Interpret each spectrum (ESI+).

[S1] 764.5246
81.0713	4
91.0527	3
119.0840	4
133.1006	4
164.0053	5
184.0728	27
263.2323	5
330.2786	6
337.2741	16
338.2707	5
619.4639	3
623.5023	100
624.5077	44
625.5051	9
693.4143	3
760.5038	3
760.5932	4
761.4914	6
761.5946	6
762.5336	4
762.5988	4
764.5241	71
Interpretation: Composition C43H75NO8P+; not identified further. Class: Glycerophospholipids. Elutes at 12.4 min.
Peak formulas, by exact mass: 764.5241: C43H75NO8P+ (precursor) | 623.5023: C41H67O4+ | 338.2707: C20H36NO3+ | 337.2741: C21H37O3+ | 330.2786: C22H36NO+ | 184.0728: C5H15NO4P+

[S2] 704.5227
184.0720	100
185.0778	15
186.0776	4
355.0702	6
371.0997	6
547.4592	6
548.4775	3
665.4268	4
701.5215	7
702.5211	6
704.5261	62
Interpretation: Fragments are those of a phosphatidylcholine. Mass fits PC 30:1, C38H74NO8P, as [M+H]+. Elutes at 12.4 min.
Peak formulas, by exact mass: 704.5261: C38H75NO8P+ (precursor) | 184.0720: C5H15NO4P+

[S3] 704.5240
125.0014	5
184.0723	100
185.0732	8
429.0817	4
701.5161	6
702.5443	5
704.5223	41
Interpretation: phosphatidylcholine; PC 30:1; C38H74NO8P; [M+H]+. Elutes at 12.4 min.
Peak formulas, by exact mass: 704.5223: C38H75NO8P+ (precursor) | 184.0723: C5H15NO4P+

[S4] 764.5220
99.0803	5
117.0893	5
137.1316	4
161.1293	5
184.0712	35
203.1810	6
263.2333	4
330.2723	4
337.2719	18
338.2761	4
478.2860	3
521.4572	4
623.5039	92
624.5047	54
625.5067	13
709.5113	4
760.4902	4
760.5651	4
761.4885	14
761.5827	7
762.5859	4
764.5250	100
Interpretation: Composition C43H75NO8P+; not identified further. Class: Glycerophospholipids. Elutes at 12.5 min.
Peak formulas, by exact mass: 764.5250: C43H75NO8P+ (precursor) | 709.5113: C41H74O7P+ (C2HNO lost) | 624.5047: C37H71NO4P+ | 623.5039: C41H67O4+ | 521.4572: C33H61O4+ | 337.2719: C21H37O3+ | 184.0712: C5H15NO4P+ | 137.1316: C10H17+ | 117.0893: C6H13O2+ | 99.0803: C6H11O+

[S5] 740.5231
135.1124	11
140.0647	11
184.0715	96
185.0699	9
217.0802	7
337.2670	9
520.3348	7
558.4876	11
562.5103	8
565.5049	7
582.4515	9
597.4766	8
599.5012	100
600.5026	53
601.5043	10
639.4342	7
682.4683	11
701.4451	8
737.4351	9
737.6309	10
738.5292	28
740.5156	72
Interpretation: Composition C41H75NO8P+; not identified further. Class: Glycerophospholipids. Elutes at 12.6 min.
Peak formulas, by exact mass: 740.5156: C41H75NO8P+ (precursor) | 639.4342: C36H64O7P+ | 599.5012: C39H67O4+ | 582.4515: C30H65NO7P+ | 558.4876: C36H64NO3+ | 520.3348: C26H51NO7P+ | 184.0715: C5H15NO4P+

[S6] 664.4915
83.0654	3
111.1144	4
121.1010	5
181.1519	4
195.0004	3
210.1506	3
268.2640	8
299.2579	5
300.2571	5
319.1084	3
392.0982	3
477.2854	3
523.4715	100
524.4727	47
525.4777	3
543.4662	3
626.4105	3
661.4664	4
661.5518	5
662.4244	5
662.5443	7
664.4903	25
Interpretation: Fragments are those of a phosphatidylethanolamine. Mass fits PE 30:0, C35H70NO8P, as [M+H]+. Elutes at 12.6 min.
Peak formulas, by exact mass: 664.4903: C35H71NO8P+ (precursor) | 523.4715: C33H63O4+ | 299.2579: C18H35O3+ | 268.2640: C17H34NO+ | 121.1010: C9H13+

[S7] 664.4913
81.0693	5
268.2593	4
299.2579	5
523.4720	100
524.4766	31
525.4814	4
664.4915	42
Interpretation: Fragments are those of a phosphatidylethanolamine. Mass fits PE 30:0, C35H70NO8P, as [M+H]+. Elutes at 12.6 min.
Peak formulas, by exact mass: 664.4915: C35H71NO8P+ (precursor) | 523.4720: C33H63O4+ | 299.2579: C18H35O3+ | 81.0693: C6H9+

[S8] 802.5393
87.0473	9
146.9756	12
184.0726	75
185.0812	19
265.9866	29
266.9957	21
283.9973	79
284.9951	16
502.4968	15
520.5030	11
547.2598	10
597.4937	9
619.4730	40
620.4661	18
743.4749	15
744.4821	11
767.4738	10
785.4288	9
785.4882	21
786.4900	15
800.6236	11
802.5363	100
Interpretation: Fragments are those of a phosphatidylcholine. Mass fits PC 38:8, C46H76NO8P, as [M+H]+. Elutes at 12.6 min.
Peak formulas, by exact mass: 802.5363: C46H77NO8P+ (precursor) | 502.4968: C34H64NO+ | 185.0812: C9H13O4+ | 184.0726: C5H15NO4P+

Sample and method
Organism or sample type: Mus musculus
MS platform: maXis
Extract: ethanol-water (9:1)
Strain: C57Bl/6
Time: 6 months
Health: NASH, obesity
Material: feces
Genotype: wild type
Method: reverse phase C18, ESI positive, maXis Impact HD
Treatment: high-fat diet
Antibiotics: none
Data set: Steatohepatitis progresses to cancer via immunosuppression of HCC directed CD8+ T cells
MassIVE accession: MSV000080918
